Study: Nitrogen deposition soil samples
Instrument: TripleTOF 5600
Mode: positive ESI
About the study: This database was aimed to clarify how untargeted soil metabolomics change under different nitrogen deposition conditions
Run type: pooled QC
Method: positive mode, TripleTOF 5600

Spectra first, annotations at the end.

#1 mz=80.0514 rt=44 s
41.0295 <1>, 50.0170 <5>,
51.0243 <6> C4H3+ loss of CH3N, 52.0314 <2>,
53.0396 <19> C4H5+ loss of HCN, 78.0353 <10>,
80.0495 <100> C5H6N+ precursor
#2 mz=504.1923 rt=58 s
81.0332 <19> C5H5O+, 85.0283 <10> C4H5O2+,
87.0436 <5> C4H7O2+, 97.0299 <25> C5H5O2+,
99.0465 <6>, 109.0288 <79> C6H5O2+,
127.0372 <29>, 139.0436 <7>,
141.0559 <21> C7H9O3+, 145.0475 <7>,
159.0654 <26> C7H11O4+, 169.0452 <10>,
187.0599 <12> C8H11O5+, 219.0869 <100> C9H15O6+,
219.1035 <13> C13H15O3+
#3 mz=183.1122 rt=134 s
45.0359 <4>, 56.0508 <7> C3H6N+,
56.9421 <5>, 68.0531 <10>,
70.0626 <5>, 80.0499 <13> C5H6N+,
82.0535 <19>, 91.0580 <4>,
97.0753 <100> C5H9N2+ loss of C4H6O2, 97.9685 <7>,
98.0602 <48> C5H8NO+ loss of C4H7NO, 98.9846 <8>,
139.0865 <29> C7H11N2O+ loss of C2H4O
#4 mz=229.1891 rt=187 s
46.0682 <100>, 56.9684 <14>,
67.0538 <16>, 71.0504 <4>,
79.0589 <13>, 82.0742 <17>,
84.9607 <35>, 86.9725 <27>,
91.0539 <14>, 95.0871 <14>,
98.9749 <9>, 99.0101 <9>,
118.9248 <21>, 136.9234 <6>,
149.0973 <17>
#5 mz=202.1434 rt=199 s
41.0429 <18>, 55.0561 <37>,
67.0553 <29> C5H7+, 69.0716 <65>,
79.0560 <50>, 81.0712 <29> C6H9+,
84.9583 <23>, 86.0602 <21> C4H8NO+,
93.0705 <91> C7H9+, 95.0861 <42> C7H11+,
97.0643 <38> C6H9O+, 97.1022 <42> C7H13+,
97.9696 <19>, 100.0770 <16> C5H10NO+,
107.0871 <18>, 121.1014 <100> C9H13+ loss of CH7NO3,
131.0851 <18> C10H11+ loss of H9NO3, 138.1264 <69>,
139.1107 <59> C9H15O+ loss of CH5NO2, 156.1384 <28> C9H18NO+ loss of CH2O2,
166.1227 <82> C10H16NO+ loss of 2 H2O, 184.1340 <54> C10H18NO2+ loss of H2O
#6 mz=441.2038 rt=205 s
117.0320 <12>, 145.0277 <37> C9H5O2+,
177.0548 <100> C10H9O3+, 248.1241 <7>,
265.1541 <41> C14H21N2O3+, 441.1990 <18> C24H29N2O6+ precursor
#7 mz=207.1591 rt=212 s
41.0427 <7>, 45.0368 <100>,
55.0563 <9>, 57.0723 <20>,
89.0605 <51> C4H9O2+ from *CCOCCO, 101.0975 <11> C6H13O+ from *CCOCCCC
#8 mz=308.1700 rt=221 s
41.0425 <6>, 43.0216 <7>,
45.0372 <7>, 59.0513 <35>,
69.0349 <100> C4H5O+, 87.0438 <85> C4H7O2+,
101.0603 <94> C5H9O2+, 105.0531 <4>,
119.0705 <71> C5H11O3+, 155.0706 <38> C8H11O3+,
173.0809 <28> C8H13O4+, 187.0957 <6> C9H15O4+,
205.1055 <29>
#9 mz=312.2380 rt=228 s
45.0366 <46>, 55.0558 <5>,
57.0720 <10>, 73.0675 <4>,
89.0602 <100> C4H9O2+, 101.0966 <21> C6H13O+,
133.0857 <42> C6H13O3+, 145.1217 <21> C8H17O2+,
177.1123 <11>, 189.1458 <8>,
239.1478 <14> C10H23O6+ loss of C4H11N, 295.2110 <63> C14H31O6+ loss of NH3
#10 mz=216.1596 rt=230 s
41.0422 <14>, 55.0570 <21>,
67.0563 <26>, 69.0714 <59>,
79.0546 <26> C6H7+, 81.0711 <21> C6H9+,
83.0496 <17> C5H7O+, 83.0864 <16> C6H11+,
84.9617 <13>, 93.0714 <44> C7H9+,
95.0864 <27> C7H11+, 97.0653 <14> C6H9O+,
107.0870 <41> C8H11+, 111.0800 <19> C7H11O+,
111.1171 <18> C8H15+, 114.0903 <15> C6H12NO+,
135.1172 <100> C10H15+ loss of CH7NO3, 152.1434 <69> C10H18N+ loss of CH2O2 + H2O,
153.1277 <33> C10H17O+ loss of CH5NO2, 170.1544 <14> C10H20NO+ loss of CH2O2,
180.1387 <78> C11H18NO+ loss of 2 H2O, 198.1483 <38> C11H20NO2+ loss of H2O
#11 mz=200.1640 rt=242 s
41.0419 <14>, 55.0566 <20>,
65.0399 <6> C5H5+, 67.0559 <61>,
69.0717 <19>, 71.0504 <7> C4H7O+,
77.0390 <6> C6H5+, 79.0554 <31> C6H7+,
81.0711 <100> C6H9+, 83.0868 <4> C6H11+,
85.0649 <11> C5H9O+, 91.0552 <15> C7H7+,
93.0700 <11> C7H9+, 95.0864 <99> C7H11+,
105.0702 <4> C8H9+ loss of C3H13NO2, 119.0839 <11>,
121.1035 <6>, 123.1177 <5> C9H15+ loss of C2H7NO2,
147.1190 <11>, 165.1257 <11>,
170.0975 <5>, 183.1394 <5> C11H19O2+ loss of NH3
#12 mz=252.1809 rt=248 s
45.0361 <20>, 57.0723 <13>,
73.0288 <100> C3H5O2+, 89.0593 <31> C4H9O2+,
101.0943 <10>, 145.1216 <14> C8H17O2+,
151.0928 <16>, 207.1553 <19>

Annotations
1 (80.0514): Composition C5H6N+; not identified further. Class: Pyridines and derivatives.
2 (504.1923): Ion C18H34NO15+, likely [M+NH4]+ of C18H30O15; structure open.
3 (183.1122): Composition C9H15N2O2+; not identified further.
4 (229.1891): No confident match or formula.
5 (202.1434): Composition C10H20NO3+; not identified further. Class: Fatty Acyls.
6 (441.2038): Formula C24H28N2O6, ion [M+H]+. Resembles Diferuloyl putrescine (COc1cc(C=CC(=O)NCCCCNC(=O)C=Cc2ccc(O)c(OC)c2)ccc1O) but not peak for peak; possibly an isomer. Compound class: Phenols.
7 (207.1591): C10H22O4, seen as [M+H]+. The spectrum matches Triethylene glycol monobutyl ether, CCCCOCCOCCOCCO (MSI level 2). (Organooxygen compounds)
8 (308.1700): Ion C13H26NO7+, likely [M+NH4]+ of C13H22O7; structure open. Class: Carboxylic acids and derivatives.
Chance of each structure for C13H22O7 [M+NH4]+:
  46% COC(=O)CC(C)OC(=O)CC(C)OC(=O)CC(C)O
  54% none of these
9 (312.2380): Ion C14H34NO6+, likely [M+NH4]+ of C14H30O6; structure open. Class: Organooxygen compounds.
Chance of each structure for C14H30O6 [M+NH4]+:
  46% 2-[2-[2-[2-(2-butoxyethoxy)ethoxy]ethoxy]ethoxy]ethanol, CCCCOCCOCCOCCOCCOCCO
  54% none of these
10 (216.1596): Ion C11H22NO3+, likely [M+H]+ of C11H21NO3; structure open. Class: Fatty Acyls.
Chance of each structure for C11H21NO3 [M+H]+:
  18% 11-amino-11-oxoundecanoic acid, NC(=O)CCCCCCCCCC(=O)O (in silico)
  82% none of these
11 (200.1640): Composition C11H22NO2+; not identified further.
12 (252.1809): Composition C11H26NO5+; not identified further. Another ion of the same compound would help confirm this.
